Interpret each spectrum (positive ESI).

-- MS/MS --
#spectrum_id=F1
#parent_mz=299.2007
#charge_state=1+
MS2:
#1 [91.0543,47] <C7H7+>
#2 [95.0855,20]
#3 [105.0699,43] <C8H9+>
#4 [107.0858,23]
#5 [119.0492,47] <C8H7O+>
#6 [119.0855,72] <C9H11+>
#7 [121.1013,52] <C9H13+>
#8 [131.0856,147] <C10H11+>
#9 [149.0957,49] <C10H13O+>
#10 [157.1014,19]
#11 [159.0807,1000] <C11H11O+>
#12 [161.0962,19]
#13 [171.1170,42] <C13H15+>
#14 [199.1119,54] <C14H15O+>
#15 [225.1279,44] <C16H17O+>
#16 [263.1787,21]
#17 [281.1894,161] <C20H25O+>
#18 [299.2000,256] <C20H27O2+ precursor>
Interpretation: Ion formula C20H27O2+; adduct and structure open. Estimated probability 1.00. Observed at 240 s.

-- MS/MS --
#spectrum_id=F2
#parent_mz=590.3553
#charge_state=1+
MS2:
#1 [81.0702,353] <C6H9+>
#2 [85.0286,203] <C4H5O2+>
#3 [93.0702,278] <C7H9+>
#4 [95.0856,290] <C7H11+>
#5 [107.0857,383] <C8H11+>
#6 [109.1013,1000] <C8H13+>
#7 [119.0859,188] <C9H11+>
#8 [121.1012,403] <C9H13+>
#9 [127.0394,194]
#10 [127.1118,484]
#11 [135.1169,221] <C10H15+>
#12 [147.1169,232] <C11H15+>
#13 [149.1326,662] <C11H17+>
#14 [161.1330,198] <C12H17+>
#15 [163.1481,198] <C12H19+>
#16 [187.1486,316] <C14H19+>
#17 [203.1799,300] <C15H23+>
#18 [271.2415,331] <C20H31+>
Interpretation: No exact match. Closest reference: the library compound, C=C1C(OC2OC(CO)C(O)C(O)C2O)CC2C(C)(C)C(O)CCC2(C)C1CCC(C)=CCOC(=O)CC(=O)O ([M+NH4]+ 588.3378), shifted by +2.0157 (+H2). That gives C29H48O11 ([M+NH4]+). Treat the relationship as a lead only. Observed at 241 s.

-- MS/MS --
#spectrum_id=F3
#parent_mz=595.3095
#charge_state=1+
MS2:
#1 [81.0167,23]
#2 [105.0177,27] <C3H5O4+>
#3 [176.0224,28]
#4 [225.8238,30]
#5 [245.0618,98]
#6 [289.0533,302] <C9H14NaO9+>
#7 [303.8811,25]
#8 [329.2455,37] <C20H34NaO2+>
#9 [337.3028,31]
#10 [347.2567,66] <C20H36NaO3+>
#11 [402.4968,33]
#12 [491.3004,29]
#13 [509.3081,109] <C26H46NaO8+>
#14 [551.3208,636] <C28H48NaO9+>
#15 [595.3089,1000] <C29H48NaO11+ precursor>
Interpretation: Likely formula C29H48O11 ([M+Na]+, ion C29H48NaO11+). Estimated probability 0.97. Observed at 241 s.

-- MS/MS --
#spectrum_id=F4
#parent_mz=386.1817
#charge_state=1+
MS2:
#1 [93.0701,66] <C7H9+>
#2 [97.0649,66] <C6H9O+>
#3 [105.0700,374] <C8H9+>
#4 [121.0649,305] <C8H9O+>
#5 [125.0598,70] <C7H9O2+>
#6 [133.0650,290] <C9H9O+>
#7 [145.0650,61] <C10H9O+>
#8 [145.1014,360] <C11H13+>
#9 [159.0809,81] <C11H11O+>
#10 [159.1172,153] <C12H15+>
#11 [165.0916,74] <C10H13O2+>
#12 [169.1017,84] <C13H13+>
#13 [173.0964,1000] <C12H13O+>
#14 [187.1120,560] <C13H15O+>
#15 [197.0959,178] <C14H13O+>
#16 [205.1225,230] <C13H17O2+>
#17 [215.1071,957]
#18 [233.1176,453] <C14H17O3+>
Interpretation: Likely formula C18H24O8 ([M+NH4]+, ion C18H28NO8+). Estimated probability 0.97. Observed at 243 s.

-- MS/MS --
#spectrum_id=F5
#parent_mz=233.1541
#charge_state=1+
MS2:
#1 [79.0545,108] <C6H7+>
#2 [85.9387,22]
#3 [107.0492,330] <C7H7O+>
#4 [107.0856,29] <C8H11+>
#5 [111.0808,33] <C7H11O+>
#6 [121.0640,28] <C8H9O+>
#7 [125.0960,31] <C8H13O+>
#8 [147.1162,31] <C11H15+>
#9 [157.1009,34] <C12H13+>
#10 [159.1169,34] <C12H15+>
#11 [173.0966,45] <C12H13O+>
#12 [173.1334,34] <C13H17+>
#13 [175.1121,51] <C12H15O+>
#14 [187.1117,27]
#15 [191.1435,688] <C13H19O+>
#16 [233.1540,1000] <C15H21O2+ precursor>
Interpretation: Ion formula C15H21O2+; adduct and structure open. Estimated probability 1.00. Observed at 246 s.

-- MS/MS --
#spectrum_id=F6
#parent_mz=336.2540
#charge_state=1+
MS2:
#1 [95.0856,68] <C7H11+>
#2 [97.0648,63] <C6H9O+>
#3 [107.0494,57] <C7H7O+>
#4 [107.0855,57] <C8H11+>
#5 [109.1012,66] <C8H13+>
#6 [111.0806,391] <C7H11O+>
#7 [121.1011,111] <C9H13+>
#8 [123.0806,169] <C8H11O+>
#9 [133.1011,60] <C10H13+>
#10 [135.0807,57] <C9H11O+>
#11 [151.0755,1000] <C9H11O2+>
#12 [173.1331,123] <C13H17+>
#13 [189.1274,287] <C13H17O+>
#14 [191.1430,157] <C13H19O+>
#15 [197.1172,182] <C11H17O3+>
#16 [207.1380,792] <C13H19O2+>
#17 [233.1540,415] <C15H21O2+>
#18 [291.1952,294] <C18H27O3+>
Interpretation: Ion formula C20H34NO3+; adduct and structure open. Estimated probability 0.99. Observed at 246 s.

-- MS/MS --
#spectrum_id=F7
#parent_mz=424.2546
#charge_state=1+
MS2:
#1 [81.0339,112] <C5H5O+>
#2 [85.0286,869] <C4H5O2+>
#3 [87.0078,272] <C3H3O3+>
#4 [97.0287,278] <C5H5O2+>
#5 [99.0442,157] <C5H7O2+>
#6 [105.0183,802] <C3H5O4+>
#7 [108.0441,32]
#8 [109.0288,312] <C6H5O2+>
#9 [127.0391,1000] <C6H7O3+>
#10 [129.0186,40] <C5H5O4+>
#11 [145.0498,231] <C6H9O4+>
#12 [159.0292,181] <C6H7O5+>
#13 [181.0381,37]
#14 [213.0000,29]
#15 [231.0503,256] <C9H11O7+>
Interpretation: Likely formula C19H34O9 ([M+NH4]+, ion C19H38NO9+). Estimated probability 0.99. Observed at 247 s.

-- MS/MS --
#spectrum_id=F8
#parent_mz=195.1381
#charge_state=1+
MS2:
#1 [89.0599,156]
#2 [93.0702,136] <C7H9+>
#3 [95.0856,578] <C7H11+>
#4 [107.0859,320] <C8H11+>
#5 [109.1013,1000] <C8H13+>
#6 [111.0805,541] <C7H11O+>
#7 [123.1169,147] <C9H15+>
#8 [125.0961,324] <C8H13O+>
#9 [130.9889,158]
#10 [135.0441,335]
#11 [135.1171,134] <C10H15+>
#12 [136.0471,593]
#13 [136.0870,164]
#14 [139.0754,362] <C8H11O2+>
#15 [149.0967,111] <C10H13O+>
#16 [149.1324,573] <C11H17+>
#17 [167.1429,558] <C11H19O+>
#18 [195.1384,281] <C12H19O2+ precursor>
Interpretation: Ion formula C12H19O2+; adduct and structure open. Estimated probability 1.00. Observed at 249 s.

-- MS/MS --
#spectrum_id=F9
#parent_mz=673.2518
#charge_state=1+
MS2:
#1 [180.0654,41] <C9H10NO3+>
#2 [240.1019,55] <C15H14NO2+>
#3 [255.1128,39]
#4 [257.1279,88] <C15H17N2O2+>
#5 [270.0996,65]
#6 [283.1076,80] <C16H15N2O3+>
#7 [293.0924,53] <C17H13N2O3+>
#8 [294.0650,23]
#9 [294.1002,94]
#10 [295.1079,43] <C17H15N2O3+>
#11 [299.1016,70]
#12 [301.1178,198] <C16H17N2O4+>
#13 [307.0722,98] <C17H11N2O4+>
#14 [339.0981,1000] <C18H15N2O5+>
#15 [349.0821,66] <C19H13N2O5+>
#16 [367.0927,278] <C19H15N2O6+>
#17 [385.1032,479] <C19H17N2O7+>
#18 [623.2169,39]
Interpretation: Likely formula C35H36N4O10 ([M+H]+, ion C35H37N4O10+). Estimated probability 0.95. Observed at 250 s.

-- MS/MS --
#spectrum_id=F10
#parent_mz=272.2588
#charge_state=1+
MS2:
#1 [86.0601,52] <C4H8NO+>
#2 [100.0759,145] <C5H10NO+>
#3 [195.1379,25]
#4 [254.2480,1000] <C16H32NO+>
#5 [255.1598,17]
#6 [272.2587,293] <C16H34NO2+ precursor>
Interpretation: Likely formula C16H33NO2 ([M+H]+, ion C16H34NO2+). Estimated probability 0.81. Observed at 273 s.
Chance of each structure for C16H33NO2 [M+H]+: CCCCCCCCCCCCN1CCOC(O)C1 (in silico) (11%) | not listed (89%)

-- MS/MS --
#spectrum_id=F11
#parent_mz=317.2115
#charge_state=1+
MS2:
#1 [81.0701,167] <C6H9+>
#2 [93.0700,214] <C7H9+>
#3 [95.0492,250] <C6H7O+>
#4 [95.0856,198] <C7H11+>
#5 [107.0855,486] <C8H11+>
#6 [109.0650,169] <C7H9O+>
#7 [109.1013,901] <C8H13+>
#8 [119.0856,538] <C9H11+>
#9 [121.1013,135] <C9H13+>
#10 [123.0806,165] <C8H11O+>
#11 [135.0804,125] <C9H11O+>
#12 [137.0963,829] <C9H13O+>
#13 [145.1012,137] <C11H13+>
#14 [151.0755,678] <C9H11O2+>
#15 [189.1273,325] <C13H17O+>
#16 [207.1383,311] <C13H19O2+>
#17 [299.2003,175] <C20H27O2+>
#18 [317.2116,1000] <C20H29O3+ precursor>
Interpretation: Likely formula C20H28O3 ([M+H]+, ion C20H29O3+). Estimated probability 0.80. Observed at 274 s.
Chance of each structure for C20H28O3 [M+H]+: hydroxyretinoate, CC(C=CC1=C(C)C(O)CCC1(C)C)=CC=CC(C)=CC(=O)O (18%) | CC(C=CC1=C(C)C(=O)C(O)CC1(C)C)=CC=CC(C)=CCO (7%) | CC(C=CC=C(C)C=CC(=O)C1(C)CC(O)CC1(C)C)=CC=O (5%) | CC(C=CC=C(C)C=CC12OC1(C)CC(O)CC2(C)C)=CC=O (in silico) (3%) | not listed (67%)

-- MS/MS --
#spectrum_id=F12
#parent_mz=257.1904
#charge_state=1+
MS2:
#1 [93.0700,164] <C7H9+>
#2 [105.0697,145] <C8H9+>
#3 [107.0856,209] <C8H11+>
#4 [109.1012,119] <C8H13+>
#5 [119.0857,209] <C9H11+>
#6 [121.1013,1000] <C9H13+>
#7 [135.0805,467] <C9H11O+>
#8 [143.0856,135] <C11H11+>
#9 [145.1015,170] <C11H13+>
#10 [157.1014,209] <C12H13+>
#11 [159.1172,133] <C12H15+>
#12 [171.1173,129] <C13H15+>
#13 [173.1325,240] <C13H17+>
#14 [183.1177,119] <C14H15+>
#15 [199.1484,453] <C15H19+>
#16 [213.1640,143] <C16H21+>
#17 [239.1795,163] <C18H23+>
#18 [257.1902,856] <C18H25O+ precursor>
Interpretation: Ion formula C18H25O+; adduct and structure open. Estimated probability 1.00. Observed at 274 s.

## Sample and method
Organism: Cucumis melo
MS platform: Q Exactive
Material: leaf 3
Treatment: Pseudomonas 1606 and 3610 together
Study: bacterized plants
Accession: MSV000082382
